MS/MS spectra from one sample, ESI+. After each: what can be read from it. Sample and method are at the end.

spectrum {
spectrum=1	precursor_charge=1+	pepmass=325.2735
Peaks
83.0853  1000 = C6H11+; 97.1011  442 = C7H13+; 57.0696  414 = C4H9+; 121.1015  300 = C9H13+; 135.1160  280 = C10H15+; 115.0066  228; 111.1158  228 = C8H15+; 57.0334  210 = C3H5O+; 98.1045  210; 159.1152  193;
279.1539  168; 197.1295  159; 67.0540  155 = C5H7+; 69.0697  150 = C5H9+; 55.0549  133 = C4H7+; 93.0695  133 = C7H9+; 103.0752  131 = C5H11O2+; 109.0991  130; 325.2769  124 = C20H37O3+ (precursor); 123.1157  119;
133.0839  118; 120.0885  117; 147.1168  115 = C11H15+; 258.9052  114; 233.2259  113 = C17H29+ (loss of C3H8O3); 211.1473  111; 310.3116  91; 86.0675  89
}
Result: Composition C20H37O3+; not identified further. RT 1.7 min.

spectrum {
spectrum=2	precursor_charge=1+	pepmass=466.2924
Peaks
89.0576  1000; 184.0740  997; 57.0330  958 = C3H5O+; 55.0536  816 = C4H7+; 94.0641  801 = C6H8N+; 109.0993  768; 96.0759  759; 281.8934  740; 71.0857  701 = C5H11+; 81.0708  690 = C6H9+;
80.0479  672; 104.1072  655 = C5H14NO+; 207.1126  579; 138.0487  544; 403.3110  539; 419.3372  515; 95.0843  513; 85.1004  468 = C6H13+; 315.7849  427; 155.0273  421;
129.0659  410; 248.1950  401; 277.1758  386; 107.0856  372 = C8H11+; 98.9857  363; 69.0325  350 = C4H5O+; 237.1131  349 = C13H17O4+; 315.2480  333
}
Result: [M+H]+ of LPC 14:1, C22H44NO7P (rule-based lipid annotation). RT 1.8 min.

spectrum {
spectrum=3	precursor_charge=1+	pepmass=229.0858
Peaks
77.0375  1000 = C6H5+; 95.0481  934; 67.0543  672 = C5H7+; 151.0384  604 = C8H7O3+ (loss of C6H6); 152.0460  482 = C8H8O3+•; 127.0549  345 = C10H7+; 108.0194  306; 91.0536  261 = C7H7+; 140.0629  79; 168.9414  25
}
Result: Ion C14H13O3+, likely [M+H]+ of C14H12O3; structure open. Class: Benzene and substituted derivatives. RT 1.9 min.
Candidates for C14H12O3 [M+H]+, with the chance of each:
- oxybenzone, COc1ccc(C(=O)c2ccccc2)c(O)c1 (0.45)
- something else (0.55)

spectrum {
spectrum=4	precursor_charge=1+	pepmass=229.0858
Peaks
77.0379  1000 = C6H5+; 52.0308  418; 95.0500  256 = C6H7O+; 115.0544  194 = C9H7+; 213.0763  159; 51.0223  158 = C4H3+; 139.0544  141 = C11H7+ (loss of C3H6O3); 87.0245  79; 80.0247  75; 108.0200  74;
153.0565  50
}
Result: Composition C14H13O3+; not identified further. RT 1.9 min.

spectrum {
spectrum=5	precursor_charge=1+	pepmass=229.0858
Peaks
77.0381  1000 = C6H5+; 67.0536  239 = C5H7+; 95.0495  225 = C6H7O+; 127.0535  186 = C10H7+; 79.0539  164 = C6H7+; 151.0555  125; 52.0306  102; 51.0226  51 = C4H3+; 108.0043  47; 124.9459  37;
139.0501  15
}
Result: Composition C14H13O3+; not identified further. RT 1.9 min.

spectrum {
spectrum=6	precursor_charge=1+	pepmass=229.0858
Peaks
52.0308  1000; 51.0231  729 = C4H3+; 65.0382  630 = C5H5+; 161.0472  616; 79.0528  602; 173.0953  377 = C12H13O+ (loss of C2O2); 79.0167  336; 136.0154  290 = C7H4O3+•; 102.9624  276; 108.0204  233 = C6H4O2+•;
56.9637  73; 52.0626  25
}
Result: Composition C14H13O3+; not identified further. RT 1.9 min.
Candidates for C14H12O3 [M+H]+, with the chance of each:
- o-Tolyl salicylate, Cc1ccccc1OC(=O)c1ccccc1O (0.39)
- something else (0.61)

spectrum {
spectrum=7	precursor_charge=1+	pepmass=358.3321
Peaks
60.0444  1000 = C2H6NO+; 67.0537  430 = C5H7+; 56.0501  231 = C3H6N+; 92.0491  230 = C6H6N+; 107.0493  176 = C7H7O+; 71.0728  174; 93.0590  171; 55.0542  156 = C4H7+; 141.0679  116; 106.0695  103;
132.0796  101; 65.0389  98 = C5H5+; 130.0642  96; 58.0732  82; 167.0833  80; 79.0534  77 = C6H7+; 70.0673  75; 134.0983  66; 215.0798  60; 60.0809  45 = C3H10N+;
135.0474  26; 65.0474  25; 83.0482  19; 196.1173  14; 57.0685  10
}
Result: Composition C21H44NO3+; not identified further. RT 1.9 min.

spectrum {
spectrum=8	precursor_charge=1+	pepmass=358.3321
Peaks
60.0450  1000 = C2H6NO+; 97.0985  174; 93.0581  157 = C6H7N+•; 120.0796  138; 268.2111  121; 83.0486  117 = C5H7O+; 133.0837  117; 95.0844  113; 69.0688  109; 140.0229  104;
274.2521  104 = C19H32N+ (loss of C2H12O3); 55.0537  100 = C4H7+; 88.0784  93; 121.0867  93 = C5H13O3+; 57.0707  91 = C4H9+; 84.0820  91; 147.1049  75; 229.1551  74; 117.0686  68; 298.2515  67;
96.0894  67; 108.0456  64; 56.0518  58; 262.8170  40; 159.1169  39; 230.1253  36; 347.6742  33; 142.9046  32
}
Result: Composition C21H44NO3+; not identified further. RT 2.0 min.

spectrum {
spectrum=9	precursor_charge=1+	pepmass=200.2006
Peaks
57.0697  1000 = C4H9+; 88.0750  755 = C4H10NO+; 74.0600  533 = C3H8NO+; 200.2009  500 = C12H26NO+ (precursor); 86.0956  215 = C5H12N+; 117.1114  215; 109.0622  205; 102.0905  203 = C5H12NO+ (loss of C7H14); 169.8661  202; 111.8901  156;
71.0834  152; 83.0861  145 = C6H11+; 55.0190  127; 173.1028  114; 129.1248  111; 67.0554  105; 116.9199  105; 172.1172  96; 112.1108  80; 69.0697  80 = C5H9+;
118.9371  70; 103.0945  62; 55.0548  51 = C4H7+; 114.1245  46; 127.8839  46; 89.0789  41; 129.1371  32; 160.9143  32
}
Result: Ion C12H26NO+, likely [M+H]+ of C12H25NO; structure open. RT 2.0 min.
Candidates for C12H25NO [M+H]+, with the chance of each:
- Dodecanamide, CCCCCCCCCCCC(N)=O (0.46)
- something else (0.54)

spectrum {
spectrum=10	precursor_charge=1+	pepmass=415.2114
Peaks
119.0851  1000 = C9H11+; 415.2097  221 = C24H31O6+ (precursor); 184.0702  212; 91.0525  161; 322.1839  135; 87.0437  132 = C4H7O2+; 320.2405  127; 120.0883  114; 86.0945  100; 341.2398  99;
92.0570  97; 325.1032  91; 104.1051  84; 261.0908  69; 280.0960  68; 316.7870  67; 136.0799  58; 319.1071  54; 201.1722  48; 147.0652  45 = C6H11O4+;
301.1387  41; 73.0632  41; 370.8155  23; 404.2038  21; 397.8923  15
}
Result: Composition C24H31O6+; not identified further. RT 2.3 min.
Candidates, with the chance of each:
- Schizandrin, COc1cc2c(c(OC)c1OC)-c1c(cc(OC)c(OC)c1OC)CC(C)(O)C(C)C2 as [M+H-H2O]+ (0.11)
- CCc1ccc(C2OC3COC(c4ccc(CC)cc4)OC3C(C(O)CO)O2)cc1 as [M+H]+ (0.04)
- Dimethyldibenzylidene sorbitol, Cc1ccc(C2OC3COC(c4ccc(C)c(C)c4)OC3C(C(O)CO)O2)cc1C as [M+H]+ (0.04)
- something else (0.81)

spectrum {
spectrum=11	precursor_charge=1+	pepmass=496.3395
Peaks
104.1066  1000 = C5H14NO+; 184.0735  928; 105.1093  144; 147.0802  137 = C10H11O+; 496.3374  129 = C24H51NO7P+ (precursor); 479.3276  121; 86.0969  118 = C5H12N+; 403.6886  103; 60.0800  92 = C3H10N+; 478.3278  88 = C24H49NO6P+ (loss of H2O);
199.1349  76; 327.1994  66; 279.1514  63; 416.2112  57; 314.2735  57; 133.0837  51; 359.2536  42; 89.0593  35; 425.2627  28; 241.0889  21;
462.2879  17; 89.0691  14; 453.2934  12; 468.9997  10
}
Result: Fragments are those of a lysophosphatidylcholine. Mass fits LPC 16:0, C24H50NO7P, as [M+H]+. RT 2.5 min.

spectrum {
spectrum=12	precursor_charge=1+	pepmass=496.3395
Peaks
104.1063  1000 = C5H14NO+; 184.0723  326; 86.0960  224 = C5H12N+; 409.2469  94; 82.0743  76; 60.0818  76; 138.0907  71 = C8H12NO+; 125.0008  64; 166.0621  55 = C5H13NO3P+; 137.0464  50;
278.7982  49; 421.6892  47; 283.0971  46; 294.0176  45; 71.0749  41; 261.2364  38; 57.0686  37; 120.0814  36; 479.3595  36; 109.0238  32;
477.1550  31; 142.9411  30; 167.0554  26; 412.2196  21; 168.0759  17; 409.2852  16; 83.0857  14; 171.1164  10
}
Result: [M+H]+ of LPC 16:0, C24H50NO7P (rule-based lipid annotation). Branching and the place of the chain on the backbone are not determined. RT 2.5 min.

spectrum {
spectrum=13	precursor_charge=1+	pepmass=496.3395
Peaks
86.0960  1000 = C5H12N+; 104.1065  885 = C5H14NO+; 124.9974  723; 60.0814  483 = C3H10N+; 98.9838  334 = H4O4P+; 53.0377  241 = C4H5+; 87.0925  239; 70.0649  226 = C4H8N+; 126.0024  205; 93.0684  204;
58.0644  182 = C3H8N+; 173.1166  159 = C9H17O3+; 57.0696  158 = C4H9+; 190.1087  155; 119.0848  145 = C9H11+; 55.0545  138 = C4H7+; 137.0454  124; 287.2221  122 = C16H31O4+; 56.0577  122; 71.0722  119;
69.0339  108 = C4H5O+; 105.1073  103; 194.0773  97; 81.0683  92; 184.0771  91; 109.0648  90 = C7H9O+; 166.0624  77 = C5H13NO3P+; 143.0854  64 = C11H11+
}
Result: Composition C24H51NO7P+; not identified further. Class: Glycerophospholipids. RT 2.5 min.

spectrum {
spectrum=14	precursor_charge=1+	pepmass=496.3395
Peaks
184.0731  1000; 104.1071  713 = C5H14NO+; 496.3365  489 = C24H51NO7P+ (precursor); 139.0636  188 = C7H9NO2+•; 105.1106  179; 85.1010  176 = C6H13+; 116.0713  167 = C5H10NO2+; 478.3338  165; 265.1655  157; 258.1062  154;
159.1634  149; 437.2796  127; 71.0854  109 = C5H11+; 89.0592  106; 437.7883  100; 199.1304  97; 479.3837  96; 259.1713  96; 479.3286  88; 142.0298  76;
454.2663  76; 453.4032  63; 209.1283  63; 481.3698  60; 346.2435  59; 180.0552  55; 197.0763  46; 99.1173  39
}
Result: LPC 16:0, C24H50NO7P, [M+H]+; lysophosphatidylcholine by its class-specific fragments. RT 2.5 min.

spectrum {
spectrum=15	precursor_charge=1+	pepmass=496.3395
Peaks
104.1068  1000 = C5H14NO+; 184.0735  589; 86.0952  588; 60.0795  409; 124.9986  190; 85.1005  171 = C6H13+; 89.0586  156; 143.0833  146; 57.0688  135; 195.0860  112;
160.1226  107; 93.0681  107; 71.0715  104; 71.0866  103; 120.0510  100; 421.8679  99; 352.2833  83 = C21H38NO3+; 130.0651  75 = C9H8N+; 114.0925  74; 478.3272  66 = C24H49NO6P+ (loss of H2O);
84.0807  65 = C5H10N+; 479.3810  65; 464.3086  64; 150.1263  55; 133.0876  53; 94.0653  51 = C6H8N+; 322.1148  51; 295.9865  49
}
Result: [M+H]+ of LPC 16:0, C24H50NO7P (rule-based lipid annotation). The spectrum gives chain length, not branching or attachment site. RT 2.5 min.

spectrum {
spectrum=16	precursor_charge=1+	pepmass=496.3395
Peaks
86.0957  1000 = C5H12N+; 124.9993  818 = C2H6O4P+; 60.0821  423; 69.0693  391 = C5H9+; 71.0704  335; 166.0611  313; 75.0454  297; 71.0602  247; 172.1099  241; 120.0811  239 = C8H10N+;
134.0985  234; 82.0741  228; 87.1006  193; 93.0572  189 = C6H7N+•; 184.0728  179; 184.1696  162 = C11H22NO+; 104.1067  149 = C5H14NO+; 57.0713  135; 154.0640  122; 133.0914  103;
58.0669  100; 108.0779  97; 105.1110  96; 148.1083  90; 126.0038  86; 136.0618  72; 79.0411  61; 390.3174  33
}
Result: Composition C24H51NO7P+; not identified further. RT 2.5 min.

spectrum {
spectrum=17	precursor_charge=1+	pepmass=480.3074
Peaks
339.2897  1000 = C21H39O3+; 69.0708  171; 340.2950  118; 89.0582  103; 95.0843  81; 83.0847  79 = C6H11+; 107.0844  78; 453.3929  77; 308.2957  71 = C20H38NO+; 265.1650  67;
88.0460  66; 283.1690  65; 199.1696  63 = C12H23O2+; 463.3362  61; 191.1778  54; 294.1698  50; 149.0916  50; 266.0839  47; 325.1343  45; 435.7856  38;
269.1479  38; 451.9722  38; 104.1086  33; 198.0486  33; 230.0828  31; 135.1152  30; 423.8038  30; 327.2310  29
}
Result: Lipid: LPE 18:1 (C23H46NO7P, [M+H]+). RT 2.5 min.

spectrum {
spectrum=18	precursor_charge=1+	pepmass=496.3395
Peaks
184.0730  1000; 104.1063  298 = C5H14NO+; 496.3387  235 = C24H51NO7P+ (precursor); 89.0594  112; 124.9993  98 = C2H6O4P+; 272.2331  93; 258.1047  88; 344.2549  87; 377.1468  74; 283.1786  73;
447.2403  71; 185.0779  67; 133.0859  65; 261.0902  63; 466.0599  63; 322.3141  57; 478.3305  51 = C24H49NO6P+ (loss of H2O); 216.9841  50; 369.1033  45; 387.0677  41;
442.2711  38; 159.0633  35; 483.3573  32; 135.0997  30; 111.1190  29; 480.3333  29; 284.9943  16; 284.1379  15
}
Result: Fragments are those of a lysophosphatidylcholine. Mass fits LPC 16:0, C24H50NO7P, as [M+H]+. RT 2.5 min.

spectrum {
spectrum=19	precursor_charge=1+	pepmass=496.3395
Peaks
184.0726  1000; 125.0006  332 = C2H6O4P+; 104.1062  242 = C5H14NO+; 86.0958  230 = C5H12N+; 185.0783  198; 157.0637  120; 273.7455  119; 163.0127  108; 360.1811  108; 79.0523  98;
155.0536  96; 71.0720  90; 93.0686  80; 200.1612  79; 132.1003  66; 204.1734  65; 98.9827  59; 186.0769  58 = C8H12NO4+; 162.1246  57; 454.3364  54;
67.0554  53; 331.7770  48; 154.0861  44 = C8H12NO2+; 57.0703  39; 105.1103  38; 60.0803  37; 212.1402  34; 69.0699  33
}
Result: Fragments are those of a lysophosphatidylcholine. Mass fits LPC 16:0, C24H50NO7P, as [M+H]+. RT 2.5 min.

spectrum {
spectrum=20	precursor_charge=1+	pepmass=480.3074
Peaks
339.2888  1000 = C21H39O3+; 184.0733  483; 340.2941  378; 89.0593  249 = C4H9O2+; 265.2509  187; 96.0880  181; 149.1322  178 = C11H17+; 81.0691  160 = C6H9+; 101.0578  154; 83.0865  153;
310.3011  150; 198.0522  147 = C5H13NO5P+; 150.1357  144; 133.0876  140 = C9H11N+•; 418.9876  108; 185.0780  108; 467.0342  107; 283.1714  99; 202.0639  95; 165.0534  94;
442.2397  91; 85.0297  80; 85.1012  73 = C6H13+; 153.1258  71; 379.1332  66; 82.0726  64; 451.1561  61; 342.2933  58
}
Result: Composition C23H47NO7P+; not identified further. RT 2.5 min.

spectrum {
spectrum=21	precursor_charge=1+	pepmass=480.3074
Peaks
55.0541  1000 = C4H7+; 97.1010  578 = C7H13+; 106.0646  524 = C7H8N+; 80.0549  503; 69.0697  500 = C5H9+; 121.0998  479; 57.0337  449 = C3H5O+; 135.1140  383; 60.0826  361; 184.0738  361;
109.0992  347; 81.0691  319 = C6H9+; 69.0320  297; 107.0838  275; 83.0839  268; 170.9189  257; 272.2344  242; 57.0693  239 = C4H9+; 266.1161  213 = C10H21NO5P+; 473.3814  196;
269.2061  189; 409.3277  179; 94.0733  165; 277.8007  162; 86.0969  156 = C5H12N+; 104.1060  154 = C5H14NO+; 71.0479  130; 105.0713  128
}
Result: Level 3: LPC 15:1 | C23H46NO7P | [M+H]+. RT 2.5 min.

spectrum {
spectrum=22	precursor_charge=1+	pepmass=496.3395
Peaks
104.1077  1000 = C5H14NO+; 124.9996  690 = C2H6O4P+; 86.0961  583 = C5H12N+; 93.0573  318 = C6H7N+•; 60.0797  314; 55.0539  255 = C4H7+; 152.0712  251 = C8H10NO2+; 181.0997  243 = C7H18O3P+; 89.0594  242; 98.9828  218;
73.0286  194 = C3H5O2+; 67.0553  181; 56.0487  151 = C3H6N+; 232.8371  148; 138.0879  127; 238.1436  123 = C13H20NO3+; 289.2399  117; 82.0279  110 = C4H4NO+; 108.0416  75; 171.0981  72;
151.0634  45; 106.0642  42 = C7H8N+; 132.0828  29; 92.0485  19
}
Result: Composition C24H51NO7P+; not identified further. RT 2.5 min.

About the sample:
Organism: Tunicata
Mass spectrometer: 6545 Q-TOF LC/MS
Preparation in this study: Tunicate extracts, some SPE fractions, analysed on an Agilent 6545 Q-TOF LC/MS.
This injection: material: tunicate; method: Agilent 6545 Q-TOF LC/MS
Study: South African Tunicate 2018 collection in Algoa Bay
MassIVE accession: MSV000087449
